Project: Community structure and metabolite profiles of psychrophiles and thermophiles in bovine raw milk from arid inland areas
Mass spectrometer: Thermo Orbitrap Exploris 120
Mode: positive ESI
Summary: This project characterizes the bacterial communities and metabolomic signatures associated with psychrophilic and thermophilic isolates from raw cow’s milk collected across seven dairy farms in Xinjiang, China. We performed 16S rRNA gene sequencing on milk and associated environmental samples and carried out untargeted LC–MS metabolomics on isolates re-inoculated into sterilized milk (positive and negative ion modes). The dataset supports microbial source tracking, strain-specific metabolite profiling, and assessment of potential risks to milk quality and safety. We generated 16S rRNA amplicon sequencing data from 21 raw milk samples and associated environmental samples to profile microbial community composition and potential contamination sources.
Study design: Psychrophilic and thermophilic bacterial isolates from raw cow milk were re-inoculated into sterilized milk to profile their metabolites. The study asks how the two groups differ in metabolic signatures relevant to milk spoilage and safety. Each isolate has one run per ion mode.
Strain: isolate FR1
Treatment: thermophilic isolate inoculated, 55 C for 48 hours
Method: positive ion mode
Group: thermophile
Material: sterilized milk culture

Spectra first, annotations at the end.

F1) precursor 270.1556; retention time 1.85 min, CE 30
ms2 = [(89.060,71,"C4H9O2+"),(103.039,100,"C4H7O3+"),(113.964,37),(115.883,33),(121.087,49,"C5H13O3+"),(131.071,39,"C6H11O3+"),(133.086,43,"C6H13O3+")]
F2) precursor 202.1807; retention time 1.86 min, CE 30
ms2 = [(55.054,1,"C4H7+"),(60.081,4,"C3H10N+"),(62.060,2,"C2H8NO+"),(83.086,1,"C6H11+"),(97.101,1,"C7H13+"),(101.060,1,"C5H9O2+"),(102.092,5,"C5H12NO+"),(111.045,1),(114.971,1),(129.055,1),(156.976,1),(202.181,100,"C11H24NO2+ precursor")]
F3) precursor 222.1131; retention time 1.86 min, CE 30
ms2 = [(58.065,93,"C3H8N+"),(119.050,69,"C8H7O+"),(163.040,61,"C9H7O3+ (loss of C3H9N)"),(178.124,30,"C11H16NO+ (loss of CO2)"),(185.851,18),(222.113,100,"C12H16NO3+ precursor")]
F4) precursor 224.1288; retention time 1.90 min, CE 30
ms2 = [(58.065,25,"C3H8N+"),(60.081,16,"C3H10N+"),(79.054,15,"C6H7+"),(93.070,47,"C7H9+"),(121.065,42,"C8H9O+"),(132.959,3),(155.975,21),(156.984,9),(165.055,94,"C9H9O3+ (loss of C3H9N)"),(166.058,7),(174.994,3),(177.957,19),(200.973,13),(224.129,100,"C12H18NO3+ precursor")]
F5) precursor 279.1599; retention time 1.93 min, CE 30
ms2 = [(57.070,6,"C4H9+"),(67.055,4,"C5H7+"),(69.070,1,"C5H9+"),(81.070,7,"C6H9+"),(95.086,7,"C7H11+"),(108.890,1),(109.102,5,"C8H13+"),(123.117,3,"C9H15+"),(149.024,100,"C8H5O3+"),(150.028,5),(219.057,3),(255.882,3)]
F6) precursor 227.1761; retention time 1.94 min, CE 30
ms2 = [(65.896,4),(69.070,4,"C5H9+"),(79.095,3),(85.970,3),(93.070,5,"C7H9+"),(96.081,26,"C6H10N+"),(113.108,4,"C6H13N2+"),(114.092,16,"C6H12NO+"),(209.166,21,"C12H21N2O+ (loss of H2O)"),(227.176,100,"C12H23N2O2+ precursor")]
F7) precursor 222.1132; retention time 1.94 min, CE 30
ms2 = [(58.065,76,"C3H8N+"),(119.050,53,"C8H7O+"),(163.040,84,"C9H7O3+ (loss of C3H9N)"),(178.123,50,"C11H16NO+ (loss of CO2)"),(222.113,100,"C12H16NO3+ precursor")]
F8) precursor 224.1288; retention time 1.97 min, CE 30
ms2 = [(58.065,26,"C3H8N+"),(60.081,15,"C3H10N+"),(79.054,14,"C6H7+"),(93.070,44,"C7H9+"),(119.049,4,"C8H7O+"),(121.065,40,"C8H9O+"),(155.975,18),(156.984,9),(165.055,94,"C9H9O3+ (loss of C3H9N)"),(166.058,7),(174.994,4),(177.957,18),(200.973,10),(224.129,100,"C12H18NO3+ precursor")]
F9) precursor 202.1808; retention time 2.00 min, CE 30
ms2 = [(62.060,12,"C2H8NO+"),(102.092,28,"C5H12NO+"),(113.124,9),(202.181,100,"C11H24NO2+ precursor")]
F10) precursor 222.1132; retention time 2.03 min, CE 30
ms2 = [(58.065,75,"C3H8N+"),(59.073,23),(119.050,57,"C8H7O+"),(163.039,60,"C9H7O3+ (loss of C3H9N)"),(178.124,56,"C11H16NO+ (loss of CO2)"),(222.112,100,"C12H16NO3+ precursor")]
F11) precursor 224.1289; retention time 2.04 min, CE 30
ms2 = [(58.065,26,"C3H8N+"),(60.081,17,"C3H10N+"),(79.054,13,"C6H7+"),(93.070,47,"C7H9+"),(119.049,3),(121.065,43,"C8H9O+"),(155.975,19),(156.984,9),(165.055,93,"C9H9O3+ (loss of C3H9N)"),(166.059,7),(174.994,3),(177.957,15),(200.973,10),(224.129,100,"C12H18NO3+ precursor")]
F12) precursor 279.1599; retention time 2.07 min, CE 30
ms2 = [(57.070,6,"C4H9+"),(59.049,2),(67.054,6,"C5H7+"),(69.070,2,"C5H9+"),(81.070,8,"C6H9+"),(95.086,7,"C7H11+"),(99.981,1),(109.102,4,"C8H13+"),(123.117,4,"C9H15+"),(149.002,2),(149.024,100,"C8H5O3+"),(150.027,7),(219.058,4),(255.881,3)]

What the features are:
F1 (270.1556): Ion formula probably C10H24NO7+.
F2 (202.1807): The ion is C11H24NO2+. Estimated probability 0.99.
Structure candidates, most likely first: 4-Hydroxy-1-(2-hydroxyethyl)-2,2,6,6-tetramethylpiperidine, CC1(C)CC(O)CC(C)(C)N1CCO as [M+H]+: 0.17; CCCCC(=O)CC(O)C[N+](C)(C)C as [M]+ (in silico): 0.13; something else: 0.70
F3 (222.1131): The ion is C12H16NO3+.
F4 (224.1288): The ion is C12H18NO3+. Estimated probability 1.00.
F5 (279.1599): Level 2: Dibutyl phthalate | C16H22O4 | [M+H]+ | CCCCOC(=O)c1ccccc1C(=O)OCCCC Alternative with the same formula: Diisobutyl phthalate (CC(C)COC(=O)c1ccccc1C(=O)OCC(C)C). (Benzenoids / Benzene and substituted derivatives)
F6 (227.1761): The ion is C12H23N2O2+. Estimated probability 0.99.
F7 (222.1132): The ion is C12H16NO3+.
F8 (224.1288): The ion is C12H18NO3+. Estimated probability 1.00.
F9 (202.1808): The ion is C11H24NO2+. Estimated probability 0.99.
Structure candidates for C11H23NO2 [M+H]+, most likely first: 4-Hydroxy-1-(2-hydroxyethyl)-2,2,6,6-tetramethylpiperidine, CC1(C)CC(O)CC(C)(C)N1CCO: 0.42; something else: 0.58
F10 (222.1132): The ion is C12H16NO3+. Estimated probability 1.00.
F11 (224.1289): The ion is C12H18NO3+.
F12 (279.1599): Putatively Dibutyl phthalate (C16H22O4, [M+H]+): CCCCOC(=O)c1ccccc1C(=O)OCCCC Ambiguous: Diisobutyl phthalate (CC(C)COC(=O)c1ccccc1C(=O)OCC(C)C) fits too.
